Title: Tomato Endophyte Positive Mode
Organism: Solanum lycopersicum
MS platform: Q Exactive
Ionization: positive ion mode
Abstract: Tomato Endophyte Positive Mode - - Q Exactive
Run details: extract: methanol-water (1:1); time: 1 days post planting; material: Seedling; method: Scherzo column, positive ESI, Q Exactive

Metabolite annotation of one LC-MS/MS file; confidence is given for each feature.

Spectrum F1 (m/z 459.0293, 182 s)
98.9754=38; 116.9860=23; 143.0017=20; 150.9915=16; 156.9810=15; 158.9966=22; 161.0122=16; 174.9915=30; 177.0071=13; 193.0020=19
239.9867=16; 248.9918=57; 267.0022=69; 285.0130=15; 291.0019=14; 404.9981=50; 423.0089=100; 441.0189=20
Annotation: Formula C10H20O16P2 ([M+H]+), rings plus double bonds: 2. No structure assigned.
Annotated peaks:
- 441.0189: C10H19O15P2+ loss of H2O
- 423.0089: C10H17O14P2+ loss of 2 H2O
- 404.9981: C10H15O13P2+ loss of 3 H2O
- 291.0019: C6H13O9P2+ loss of C4H8O7
- 285.0130: C4H15O10P2+ loss of C6H6O6
- 267.0022: C4H13O9P2+ loss of C6H8O7
- 248.9918: C4H11O8P2+
- 193.0020: C2H11O6P2+
- 177.0071: C2H11O5P2+
- 174.9915: C2H9O5P2+
- 161.0122: C2H11O4P2+
- 158.9966: C2H9O4P2+
- 156.9810: C2H7O4P2+
- 143.0017: C2H9O3P2+
- 116.9860: H7O3P2+

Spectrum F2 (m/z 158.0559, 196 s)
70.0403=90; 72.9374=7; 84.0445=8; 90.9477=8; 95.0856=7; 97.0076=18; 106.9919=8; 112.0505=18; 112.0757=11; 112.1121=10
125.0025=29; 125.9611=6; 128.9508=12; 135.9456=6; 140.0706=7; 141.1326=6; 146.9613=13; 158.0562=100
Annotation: C5H8N3O3+; most likely C5H7N3O3 as [M+H]+. No structure assigned. Confidence 0.93.
Annotated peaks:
- 158.0562: C5H8N3O3+ precursor
- 112.0505: C4H6N3O+ loss of CH2O2
- 84.0445: C4H6NO+ loss of CH2N2O2
Chance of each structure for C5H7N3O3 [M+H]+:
- 2-hydroxy-3-(1,2,4-triazol-1-yl)propanoic acid, O=C(O)C(O)Cn1cncn1: 21%
- other: 79%

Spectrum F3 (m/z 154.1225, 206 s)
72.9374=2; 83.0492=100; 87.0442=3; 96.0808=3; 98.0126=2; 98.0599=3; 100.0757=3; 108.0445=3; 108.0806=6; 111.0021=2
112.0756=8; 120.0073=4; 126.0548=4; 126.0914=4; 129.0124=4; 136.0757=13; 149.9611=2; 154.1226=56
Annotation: The ion is C9H16NO+. Confidence 0.98.
Annotated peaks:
- 154.1226: C9H16NO+ precursor
- 112.0756: C6H10NO+ loss of C3H6
- 108.0806: C7H10N+ loss of C2H6O
- 83.0492: C5H7O+ loss of C4H9N

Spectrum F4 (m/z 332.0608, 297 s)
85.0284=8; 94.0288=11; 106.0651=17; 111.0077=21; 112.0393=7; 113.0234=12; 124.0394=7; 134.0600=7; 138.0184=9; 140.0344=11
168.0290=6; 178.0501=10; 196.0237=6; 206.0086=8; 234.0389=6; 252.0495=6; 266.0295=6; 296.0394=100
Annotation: The ion is C12H14NO10+. Confidence 0.92.
Annotated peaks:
- 296.0394: C12H10NO8+ loss of 2 H2O
- 266.0295: C11H8NO7+ loss of CH6O3
- 252.0495: C11H10NO6+ loss of CH4O4
- 234.0389: C11H8NO5+ loss of CH6O5
- 196.0237: C8H6NO5+ loss of C4H8O5
- 178.0501: C9H8NO3+ loss of C3H6O7
- 168.0290: C7H6NO4+ loss of C5H8O6
- 140.0344: C6H6NO3+ loss of C6H8O7
- 138.0184: C6H4NO3+ loss of C6H10O7
- 134.0600: C8H8NO+ loss of C4H6O9
- 124.0394: C6H6NO2+
- 113.0234: C5H5O3+
- 112.0393: C5H6NO2+
- 111.0077: C5H3O3+
- 106.0651: C7H8N+
- 94.0288: C5H4NO+
- 85.0284: C4H5O2+

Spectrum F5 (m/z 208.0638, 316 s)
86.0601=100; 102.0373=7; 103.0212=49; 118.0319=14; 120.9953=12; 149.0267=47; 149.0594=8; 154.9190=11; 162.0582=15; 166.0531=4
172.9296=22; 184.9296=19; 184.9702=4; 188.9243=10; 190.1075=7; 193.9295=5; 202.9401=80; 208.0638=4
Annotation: C7H14NO4S+; most likely C7H13NO4S as [M+H]+. No structure assigned. Likely class: Carboxylic acids and derivatives. Confidence 0.95.
Annotated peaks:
- 208.0638: C7H14NO4S+ precursor
- 166.0531: C5H12NO3S+ loss of C2H2O
- 162.0582: C6H12NO2S+ loss of CH2O2
- 149.0267: C5H9O3S+ loss of C2H5NO
- 120.9953: C3H5O3S+ loss of C4H9NO
- 118.0319: C4H8NOS+ loss of C3H6O3
- 103.0212: C4H7OS+ loss of C3H7NO3
- 102.0373: C4H8NS+ loss of C3H6O4
- 86.0601: C4H8NO+ loss of C3H6O3S
Chance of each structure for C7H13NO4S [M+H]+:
- CC(=O)NCCSCC(O)C(=O)O (in silico): 17%
- S-(2-Hydroxyethyl)-N-acetyl-cysteine, CC(=O)NC(CSCCO)C(=O)O: 4%
- other: 79%

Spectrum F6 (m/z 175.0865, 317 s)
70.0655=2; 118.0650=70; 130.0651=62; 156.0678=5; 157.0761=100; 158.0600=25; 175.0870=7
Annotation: C10H11N2O+; most likely C10H10N2O as [M+H]+. No structure assigned. Confidence 1.00.
Annotated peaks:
- 175.0870: C10H11N2O+ precursor
- 158.0600: C10H8NO+ loss of NH3
- 157.0761: C10H9N2+ loss of H2O
- 130.0651: C9H8N+ loss of CH3NO
- 118.0650: C8H8N+ loss of C2H3NO
Chance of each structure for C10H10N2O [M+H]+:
- 2-amino-1-(1H-indol-3-yl)ethanone, NCC(=O)c1c[nH]c2ccccc12: 33%
- other: 67%

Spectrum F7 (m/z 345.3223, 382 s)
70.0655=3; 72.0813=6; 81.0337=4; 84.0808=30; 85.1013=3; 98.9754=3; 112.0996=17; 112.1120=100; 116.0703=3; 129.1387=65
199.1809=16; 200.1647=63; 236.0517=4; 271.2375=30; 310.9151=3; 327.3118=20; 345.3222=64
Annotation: C18H41N4O2+; most likely C18H40N4O2 as [M+H]+. No structure assigned. Confidence 0.98.
Annotated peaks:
- 345.3222: C18H41N4O2+ precursor
- 327.3118: C18H39N4O+ loss of H2O
- 271.2375: C15H31N2O2+ loss of C3H10N2
- 200.1647: C11H22NO2+ loss of C7H19N3
- 199.1809: C11H23N2O+ loss of C7H18N2O
- 129.1387: C7H17N2+
- 112.1120: C7H14N+
- 84.0808: C5H10N+
- 72.0813: C4H10N+
Chance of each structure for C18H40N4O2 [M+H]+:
- CCCCCC(O)CC(=O)NCCCNCCCCNCCCN (in silico): 20%
- other: 80%

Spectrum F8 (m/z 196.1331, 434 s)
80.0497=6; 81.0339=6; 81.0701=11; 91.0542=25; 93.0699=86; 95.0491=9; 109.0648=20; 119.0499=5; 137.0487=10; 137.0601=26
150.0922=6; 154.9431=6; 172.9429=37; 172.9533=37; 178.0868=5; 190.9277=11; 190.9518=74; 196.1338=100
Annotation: The ion is C11H18NO2+. Confidence 0.98.
Annotated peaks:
- 196.1338: C11H18NO2+ precursor
- 150.0922: C9H12NO+ loss of C2H6O
- 137.0601: C8H9O2+ loss of C3H9N
- 119.0499: C8H7O+ loss of C3H11NO
- 109.0648: C7H9O+ loss of C4H9NO
- 95.0491: C6H7O+ loss of C5H11NO
- 93.0699: C7H9+ loss of C4H9NO2
- 91.0542: C7H7+ loss of C4H11NO2
- 81.0701: C6H9+ loss of C5H9NO2
- 81.0339: C5H5O+ loss of C6H13NO
- 80.0497: C5H6N+ loss of C6H12O2

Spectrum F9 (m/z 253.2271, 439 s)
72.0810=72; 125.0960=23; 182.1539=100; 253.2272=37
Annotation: The ion is C15H29N2O+. Confidence 0.97.
Annotated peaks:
- 253.2272: C15H29N2O+ precursor
- 182.1539: C11H20NO+ loss of C4H9N
- 125.0960: C8H13O+ loss of C7H16N2
- 72.0810: C4H10N+ loss of C11H19NO

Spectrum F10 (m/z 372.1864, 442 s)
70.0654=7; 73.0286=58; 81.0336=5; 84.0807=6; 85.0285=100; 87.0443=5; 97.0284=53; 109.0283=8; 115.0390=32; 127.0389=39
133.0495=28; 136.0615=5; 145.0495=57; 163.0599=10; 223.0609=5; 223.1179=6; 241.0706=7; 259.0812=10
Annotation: C14H30NO10+; most likely C14H26O10 as [M+NH4]+. No structure assigned. Likely class: Organooxygen compounds. Confidence 0.92.
Annotated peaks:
- 259.0812: C11H15O7+ loss of C3H15NO3
- 241.0706: C11H13O6+ loss of C3H17NO4
- 223.1179: C9H19O6+ loss of C5H11NO4
- 163.0599: C6H11O5+
- 145.0495: C6H9O4+
- 133.0495: C5H9O4+
- 127.0389: C6H7O3+
- 115.0390: C5H7O3+
- 109.0283: C6H5O2+
- 97.0284: C5H5O2+
- 87.0443: C4H7O2+
- 85.0285: C4H5O2+
- 81.0336: C5H5O+
- 73.0286: C3H5O2+
Chance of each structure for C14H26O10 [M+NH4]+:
- CCCOC1OC(COC2OCC(O)C(O)C2O)C(O)C(O)C1O: 17%
- CC(C)OC1OC(COC2OCC(O)C(O)C2O)C(O)C(O)C1O: 4%
- CC(C)OC1OC(COC2OCC(O)(CO)C2O)C(O)C(O)C1O: 3%
- other: 76%

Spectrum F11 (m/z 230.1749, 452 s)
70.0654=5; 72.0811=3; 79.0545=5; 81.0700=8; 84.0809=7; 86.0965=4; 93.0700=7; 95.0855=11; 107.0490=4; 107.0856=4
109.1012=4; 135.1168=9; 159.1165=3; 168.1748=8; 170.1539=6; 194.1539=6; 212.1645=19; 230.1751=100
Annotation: C12H24NO3+; most likely C12H23NO3 as [M+H]+. No structure assigned. Confidence 0.78.
Annotated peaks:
- 230.1751: C12H24NO3+ precursor
- 212.1645: C12H22NO2+ loss of H2O
- 194.1539: C12H20NO+ loss of 2 H2O
- 170.1539: C10H20NO+ loss of C2H4O2
- 168.1748: C11H22N+ loss of CH2O3
- 159.1165: C12H15+ loss of H9NO3
- 135.1168: C10H15+ loss of C2H9NO3
- 109.1012: C8H13+ loss of C4H11NO3
- 107.0856: C8H11+ loss of C4H13NO3
- 107.0490: C7H7O+ loss of C5H17NO2
- 95.0855: C7H11+ loss of C5H13NO3
- 93.0700: C7H9+ loss of C5H15NO3
- 86.0965: C5H12N+ loss of C7H12O3
- 84.0809: C5H10N+ loss of C7H14O3
- 81.0700: C6H9+ loss of C6H15NO3
- 79.0545: C6H7+ loss of C6H17NO3
- 72.0811: C4H10N+ loss of C8H14O3
- 70.0654: C4H8N+ loss of C8H16O3

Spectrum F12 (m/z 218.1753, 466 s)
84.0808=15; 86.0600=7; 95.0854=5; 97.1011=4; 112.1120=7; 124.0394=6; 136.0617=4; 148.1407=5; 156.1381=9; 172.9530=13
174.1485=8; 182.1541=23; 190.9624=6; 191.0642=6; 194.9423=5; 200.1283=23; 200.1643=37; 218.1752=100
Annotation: C11H24NO3+; most likely C11H23NO3 as [M+H]+. No structure assigned. Confidence 0.95.
Annotated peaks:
- 218.1752: C11H24NO3+ precursor
- 200.1643: C11H22NO2+ loss of H2O
- 182.1541: C11H20NO+ loss of 2 H2O
- 174.1485: C9H20NO2+ loss of C2H4O
- 156.1381: C9H18NO+ loss of C2H6O2
- 112.1120: C7H14N+ loss of C4H10O3
- 97.1011: C7H13+ loss of C4H11NO3
- 95.0854: C7H11+ loss of C4H13NO3
- 86.0600: C4H8NO+ loss of C7H16O2
- 84.0808: C5H10N+ loss of C6H14O3
Chance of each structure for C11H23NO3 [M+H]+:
- 9-(2-hydroxyethylamino)nonanoic acid, O=C(O)CCCCCCCCNCCO: 35%
- 8-(3-hydroxypropylamino)octanoic acid, O=C(O)CCCCCCCNCCCO: 3%
- other: 62%

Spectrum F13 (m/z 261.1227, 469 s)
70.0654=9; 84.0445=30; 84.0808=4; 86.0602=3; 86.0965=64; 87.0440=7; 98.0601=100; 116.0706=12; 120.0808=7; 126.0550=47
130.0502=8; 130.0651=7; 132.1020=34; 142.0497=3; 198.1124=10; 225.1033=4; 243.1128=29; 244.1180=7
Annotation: Ion formula probably C14H17N2O3+. Confidence 0.69.
Annotated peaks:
- 243.1128: C14H15N2O2+ loss of H2O
- 130.0651: C9H8N+ loss of C5H9NO3
- 130.0502: C5H8NO3+ loss of C9H9N
- 126.0550: C6H8NO2+ loss of C8H9NO
- 120.0808: C8H10N+ loss of C6H7NO3
- 116.0706: C5H10NO2+ loss of C9H7NO
- 98.0601: C5H8NO+ loss of C9H9NO2
- 87.0440: C4H7O2+ loss of C10H10N2O
- 86.0965: C5H12N+ loss of C9H5NO3
- 84.0808: C5H10N+ loss of C9H7NO3
- 84.0445: C4H6NO+ loss of C10H11NO2
- 70.0654: C4H8N+ loss of C10H9NO3

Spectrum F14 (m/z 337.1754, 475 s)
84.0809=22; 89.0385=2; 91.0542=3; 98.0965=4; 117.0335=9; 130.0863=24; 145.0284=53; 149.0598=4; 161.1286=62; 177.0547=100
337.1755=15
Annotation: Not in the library, but it fragments like Diferuloyl putrescine (COc1cc(C=CC(=O)NCCCCNC(=O)C=Cc2ccc(O)c(OC)c2)ccc1O) offset by -104.0262 = -C7H4O. Formula C17H24N2O5, [M+H]+. The formula is firmer than the structure.
Annotated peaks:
- 337.1755: C17H25N2O5+ precursor
- 177.0547: C10H9O3+ loss of C7H16N2O2
- 161.1286: C7H17N2O2+ loss of C10H8O3
- 149.0598: C9H9O2+ loss of C8H16N2O3
- 145.0284: C9H5O2+ loss of C8H20N2O3
- 117.0335: C8H5O+

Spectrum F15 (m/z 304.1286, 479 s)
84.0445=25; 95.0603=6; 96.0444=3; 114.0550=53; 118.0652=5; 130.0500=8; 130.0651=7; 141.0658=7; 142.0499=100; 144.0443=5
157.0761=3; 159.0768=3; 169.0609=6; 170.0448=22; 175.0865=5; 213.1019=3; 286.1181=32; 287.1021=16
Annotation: C15H18N3O4+; most likely C15H17N3O4 as [M+H]+. No structure assigned. Likely class: Carboxylic acids and derivatives. Confidence 0.93.
Annotated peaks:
- 287.1021: C15H15N2O4+ loss of NH3
- 286.1181: C15H16N3O3+ loss of H2O
- 175.0865: C10H11N2O+ loss of C5H7NO3
- 170.0448: C7H8NO4+ loss of C8H10N2
- 169.0609: C7H9N2O3+ loss of C8H9NO
- 144.0443: C9H6NO+ loss of C6H12N2O3
- 142.0499: C6H8NO3+ loss of C9H10N2O
- 141.0658: C6H9N2O2+ loss of C9H9NO2
- 130.0651: C9H8N+ loss of C6H10N2O4
- 130.0500: C5H8NO3+ loss of C10H10N2O
- 118.0652: C8H8N+ loss of C7H10N2O4
- 114.0550: C5H8NO2+ loss of C10H10N2O2
- 95.0603: C5H7N2+
- 84.0445: C4H6NO+
Chance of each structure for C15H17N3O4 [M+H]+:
- NC(=O)CCC(NCC(=O)c1c[nH]c2ccccc12)C(=O)O (in silico): 22%
- other: 78%

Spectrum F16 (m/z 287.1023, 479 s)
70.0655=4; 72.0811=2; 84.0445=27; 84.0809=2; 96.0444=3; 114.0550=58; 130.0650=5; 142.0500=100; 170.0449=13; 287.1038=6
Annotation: Ion formula probably C15H15N2O4+. Confidence 0.82.
Annotated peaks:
- 287.1038: C15H15N2O4+ precursor
- 170.0449: C7H8NO4+ loss of C8H7N
- 142.0500: C6H8NO3+ loss of C9H7NO
- 130.0650: C9H8N+ loss of C6H7NO4
- 114.0550: C5H8NO2+ loss of C10H7NO2
- 84.0445: C4H6NO+
- 70.0655: C4H8N+

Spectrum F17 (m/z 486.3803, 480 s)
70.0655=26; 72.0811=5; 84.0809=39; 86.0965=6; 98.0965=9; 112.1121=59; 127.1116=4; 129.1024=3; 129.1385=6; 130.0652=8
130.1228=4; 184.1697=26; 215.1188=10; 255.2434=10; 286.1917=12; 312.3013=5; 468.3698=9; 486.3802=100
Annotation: C28H48N5O2+; most likely C28H47N5O2 as [M+H]+. No structure assigned. Likely class: Indoles and derivatives. Confidence 0.99.
Annotated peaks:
- 486.3802: C28H48N5O2+ precursor
- 468.3698: C28H46N5O+ loss of H2O
- 312.3013: C18H38N3O+ loss of C10H10N2O
- 286.1917: C17H24N3O+
- 255.2434: C15H31N2O+
- 215.1188: C13H15N2O+
- 184.1697: C11H22NO+
- 130.1228: C7H16NO+
- 130.0652: C9H8N+
- 129.1385: C7H17N2+
- 129.1024: C6H13N2O+
- 127.1116: C8H15O+
- 112.1121: C7H14N+
- 98.0965: C6H12N+
- 86.0965: C5H12N+
- 84.0809: C5H10N+
- 72.0811: C4H10N+
- 70.0655: C4H8N+

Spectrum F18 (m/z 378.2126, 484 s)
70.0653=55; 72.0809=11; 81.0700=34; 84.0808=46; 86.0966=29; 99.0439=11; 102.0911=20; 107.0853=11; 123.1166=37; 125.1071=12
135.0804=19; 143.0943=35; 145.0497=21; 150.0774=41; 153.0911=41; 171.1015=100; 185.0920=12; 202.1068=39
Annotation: Unassigned.

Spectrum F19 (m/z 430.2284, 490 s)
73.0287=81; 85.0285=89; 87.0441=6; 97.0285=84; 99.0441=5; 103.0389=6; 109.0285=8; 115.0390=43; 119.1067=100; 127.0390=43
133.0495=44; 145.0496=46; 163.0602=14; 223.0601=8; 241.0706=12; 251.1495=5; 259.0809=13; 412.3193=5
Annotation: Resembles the [M+NH4]+ spectrum of 3-Hexenylvicianoside (CCC=CCCOC1OC(COC2OCC(O)C(O)C2O)C(O)C(O)C1O, m/z 412.2177); the precursor differs by +H2O. That gives C17H36NO11+. The link is tentative.
Annotated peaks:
- 251.1495: C11H23O6+ loss of C6H13NO5
- 223.0601: C11H11O5+
- 163.0602: C6H11O5+
- 145.0496: C6H9O4+
- 133.0495: C5H9O4+
- 127.0390: C6H7O3+
- 119.1067: C6H15O2+
- 115.0390: C5H7O3+
- 109.0285: C6H5O2+
- 103.0389: C4H7O3+
- 99.0441: C5H7O2+
- 97.0285: C5H5O2+
- 87.0441: C4H7O2+
- 85.0285: C4H5O2+
- 73.0287: C3H5O2+

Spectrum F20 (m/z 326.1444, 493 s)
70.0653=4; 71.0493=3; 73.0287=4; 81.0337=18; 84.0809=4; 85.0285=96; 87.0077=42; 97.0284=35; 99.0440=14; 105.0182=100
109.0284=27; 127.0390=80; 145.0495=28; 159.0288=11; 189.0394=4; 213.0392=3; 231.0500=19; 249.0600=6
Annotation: C12H24NO9+; most likely C12H20O9 as [M+NH4]+. No structure assigned. Likely class: Organooxygen compounds. Confidence 0.99.
Annotated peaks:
- 249.0600: C9H13O8+ loss of C3H11NO
- 231.0500: C9H11O7+ loss of C3H13NO2
- 159.0288: C6H7O5+ loss of C6H17NO4
- 145.0495: C6H9O4+ loss of C6H15NO5
- 127.0390: C6H7O3+ loss of C6H17NO6
- 109.0284: C6H5O2+
- 105.0182: C3H5O4+
- 99.0440: C5H7O2+
- 97.0284: C5H5O2+
- 87.0077: C3H3O3+
- 85.0285: C4H5O2+
- 81.0337: C5H5O+
Chance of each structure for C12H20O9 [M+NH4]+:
- CC(C)OC1OC(COC(=O)CC(=O)O)C(O)C(O)C1O (in silico): 15%
- CCCOC1OC(COC(=O)CC(=O)O)C(O)C(O)C1O (in silico): 7%
- other: 78%

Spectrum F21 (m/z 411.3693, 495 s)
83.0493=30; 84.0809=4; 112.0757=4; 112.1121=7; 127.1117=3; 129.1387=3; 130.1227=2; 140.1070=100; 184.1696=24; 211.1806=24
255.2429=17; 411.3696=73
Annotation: C23H47N4O2+; most likely C23H46N4O2 as [M+H]+. No structure assigned. Confidence 0.96.
Annotated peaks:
- 411.3696: C23H47N4O2+ precursor
- 255.2429: C15H31N2O+ loss of C8H16N2O
- 211.1806: C12H23N2O+
- 184.1696: C11H22NO+
- 140.1070: C8H14NO+
- 112.1121: C7H14N+
- 112.0757: C6H10NO+
- 84.0809: C5H10N+
- 83.0493: C5H7O+

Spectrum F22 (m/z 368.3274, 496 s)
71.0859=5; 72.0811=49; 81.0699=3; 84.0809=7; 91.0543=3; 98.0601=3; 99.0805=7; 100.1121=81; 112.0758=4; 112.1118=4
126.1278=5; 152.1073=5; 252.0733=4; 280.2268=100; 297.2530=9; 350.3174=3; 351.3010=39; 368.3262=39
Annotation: The ion is C21H42N3O2+. Confidence 0.96.
Annotated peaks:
- 368.3262: C21H42N3O2+ precursor
- 351.3010: C21H39N2O2+ loss of NH3
- 297.2530: C17H33N2O2+ loss of C4H9N
- 280.2268: C17H30NO2+ loss of C4H12N2
- 152.1073: C9H14NO+
- 126.1278: C8H16N+
- 112.1118: C7H14N+
- 112.0758: C6H10NO+
- 100.1121: C6H14N+
- 99.0805: C6H11O+
- 84.0809: C5H10N+
- 72.0811: C4H10N+
- 71.0859: C5H11+

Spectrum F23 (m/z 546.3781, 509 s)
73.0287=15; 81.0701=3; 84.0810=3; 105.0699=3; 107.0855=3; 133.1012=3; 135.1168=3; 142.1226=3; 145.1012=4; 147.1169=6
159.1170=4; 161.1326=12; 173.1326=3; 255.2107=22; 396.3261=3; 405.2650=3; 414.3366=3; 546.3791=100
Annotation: C32H52NO6+; most likely C32H51NO6 as [M+H]+. No structure assigned. Likely class: Steroids and steroid derivatives. Confidence 0.92.
Annotated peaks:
- 546.3791: C32H52NO6+ precursor
- 414.3366: C27H44NO2+ loss of C5H8O4
- 405.2650: C24H37O5+ loss of C8H15NO
- 396.3261: C27H42NO+ loss of C5H10O5
- 255.2107: C19H27+
- 173.1326: C13H17+
- 161.1326: C12H17+
- 159.1170: C12H15+
- 147.1169: C11H15+
- 145.1012: C11H13+
- 142.1226: C8H16NO+
- 135.1168: C10H15+
- 133.1012: C10H13+
- 107.0855: C8H11+
- 105.0699: C8H9+
- 84.0810: C5H10N+
- 81.0701: C6H9+
- 73.0287: C3H5O2+

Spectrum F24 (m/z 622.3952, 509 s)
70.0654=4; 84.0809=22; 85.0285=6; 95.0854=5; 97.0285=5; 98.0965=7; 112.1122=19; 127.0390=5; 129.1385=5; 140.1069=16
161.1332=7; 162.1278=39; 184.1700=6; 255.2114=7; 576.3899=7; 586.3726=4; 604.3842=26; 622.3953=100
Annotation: Level 4: C34H56NO9+.
Annotated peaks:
- 622.3953: C34H56NO9+ precursor
- 604.3842: C34H54NO8+ loss of H2O
- 586.3726: C34H52NO7+ loss of 2 H2O
- 576.3899: C33H54NO7+ loss of CH2O2
- 255.2114: C19H27+
- 184.1700: C11H22NO+
- 162.1278: C11H16N+
- 161.1332: C12H17+
- 140.1069: C8H14NO+
- 127.0390: C6H7O3+
- 112.1122: C7H14N+
- 98.0965: C6H12N+
- 97.0285: C5H5O2+
- 95.0854: C7H11+
- 85.0285: C4H5O2+
- 84.0809: C5H10N+
- 70.0654: C4H8N+

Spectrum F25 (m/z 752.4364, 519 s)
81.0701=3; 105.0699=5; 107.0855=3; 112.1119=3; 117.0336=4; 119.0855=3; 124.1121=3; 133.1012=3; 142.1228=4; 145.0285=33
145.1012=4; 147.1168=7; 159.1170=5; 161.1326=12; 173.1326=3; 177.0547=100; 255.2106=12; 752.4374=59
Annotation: The ion is C43H62NO10+. Likely class: Steroids and steroid derivatives. Confidence 0.93.
Annotated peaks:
- 752.4374: C43H62NO10+ precursor
- 255.2106: C19H27+
- 177.0547: C10H9O3+
- 161.1326: C12H17+
- 159.1170: C12H15+
- 147.1168: C11H15+
- 145.1012: C11H13+
- 145.0285: C9H5O2+
- 117.0336: C8H5O+
- 105.0699: C8H9+

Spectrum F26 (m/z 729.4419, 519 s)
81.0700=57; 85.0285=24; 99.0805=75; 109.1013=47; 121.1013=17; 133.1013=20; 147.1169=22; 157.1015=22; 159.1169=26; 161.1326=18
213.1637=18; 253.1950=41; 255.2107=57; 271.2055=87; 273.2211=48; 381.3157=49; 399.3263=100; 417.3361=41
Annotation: The ion is C38H65O13+. Likely class: Steroids and steroid derivatives. Confidence 0.99.
Annotated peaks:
- 417.3361: C27H45O3+
- 399.3263: C27H43O2+
- 381.3157: C27H41O+
- 273.2211: C19H29O+
- 271.2055: C19H27O+
- 255.2107: C19H27+
- 253.1950: C19H25+
- 213.1637: C16H21+
- 161.1326: C12H17+
- 159.1169: C12H15+
- 157.1015: C12H13+
- 147.1169: C11H15+
- 133.1013: C10H13+
- 121.1013: C9H13+
- 109.1013: C8H13+
- 99.0805: C6H11O+
- 85.0285: C4H5O2+
- 81.0700: C6H9+

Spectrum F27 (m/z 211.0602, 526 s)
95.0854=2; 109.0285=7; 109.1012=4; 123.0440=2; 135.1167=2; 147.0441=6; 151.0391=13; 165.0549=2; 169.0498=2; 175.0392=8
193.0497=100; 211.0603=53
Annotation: Tentative: 2,4-diacetylphloroglucinol (C10H10O5, [M+H]+), CC(=O)c1c(O)cc(O)c(C(C)=O)c1O, or a close isomer. Belongs to Organic oxygen compounds / Organooxygen compounds.
Annotated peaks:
- 211.0603: C10H11O5+ precursor
- 193.0497: C10H9O4+ loss of H2O
- 175.0392: C10H7O3+ loss of 2 H2O
- 169.0498: C8H9O4+ loss of C2H2O
- 165.0549: C9H9O3+ loss of CH2O2
- 151.0391: C8H7O3+ loss of C2H4O2
- 147.0441: C9H7O2+ loss of CH2O2 + H2O
- 123.0440: C7H7O2+ loss of C3H4O3
- 109.0285: C6H5O2+ loss of C4H6O3

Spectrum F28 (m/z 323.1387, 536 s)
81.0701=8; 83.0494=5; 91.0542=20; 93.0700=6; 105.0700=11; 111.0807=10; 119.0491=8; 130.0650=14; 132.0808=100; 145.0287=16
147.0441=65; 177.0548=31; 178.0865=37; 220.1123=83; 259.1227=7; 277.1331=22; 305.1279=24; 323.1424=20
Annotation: C19H19N2O3+; most likely C19H18N2O3 as [M+H]+. No structure assigned. Confidence 0.76.
Annotated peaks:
- 323.1424: C19H19N2O3+ precursor
- 305.1279: C19H17N2O2+ loss of H2O
- 277.1331: C18H17N2O+ loss of CH2O2
- 259.1227: C18H15N2+ loss of CH2O2 + H2O
- 220.1123: C16H14N+ loss of C3H5NO3
- 178.0865: C10H12NO2+ loss of C9H7NO
- 177.0548: C10H9O3+ loss of C9H10N2
- 147.0441: C9H7O2+ loss of C10H12N2O
- 145.0287: C9H5O2+ loss of C10H14N2O
- 132.0808: C9H10N+ loss of C10H9NO3
- 130.0650: C9H8N+ loss of C10H11NO3
- 119.0491: C8H7O+
- 111.0807: C7H11O+
- 105.0700: C8H9+
- 93.0700: C7H9+
- 91.0542: C7H7+
- 83.0494: C5H7O+
- 81.0701: C6H9+
Chance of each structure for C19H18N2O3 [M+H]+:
- N-(p-Coumaroyl) serotonin, O=C(C=Cc1ccc(O)cc1)NCCc1c[nH]c2ccc(O)cc12: 28%
- Indole-3-acetyl-L-phenylalanine, O=C(Cc1c[nH]c2ccccc12)NC(Cc1ccccc1)C(=O)O: 3%
- other: 69%

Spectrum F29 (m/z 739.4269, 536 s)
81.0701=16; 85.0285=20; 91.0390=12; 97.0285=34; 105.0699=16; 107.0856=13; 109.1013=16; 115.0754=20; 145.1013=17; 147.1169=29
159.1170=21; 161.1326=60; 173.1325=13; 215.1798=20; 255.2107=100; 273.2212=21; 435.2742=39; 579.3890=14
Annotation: The ion is C39H63O13+. Likely class: Steroids and steroid derivatives. Confidence 0.92.
Annotated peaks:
- 579.3890: C33H55O8+ loss of C6H8O5
- 435.2742: C25H39O6+
- 273.2212: C19H29O+
- 255.2107: C19H27+
- 215.1798: C16H23+
- 173.1325: C13H17+
- 161.1326: C12H17+
- 159.1170: C12H15+
- 147.1169: C11H15+
- 145.1013: C11H13+
- 115.0754: C6H11O2+
- 109.1013: C8H13+
- 107.0856: C8H11+
- 105.0699: C8H9+
- 97.0285: C5H5O2+
- 91.0390: C3H7O3+
- 85.0285: C4H5O2+
- 81.0701: C6H9+
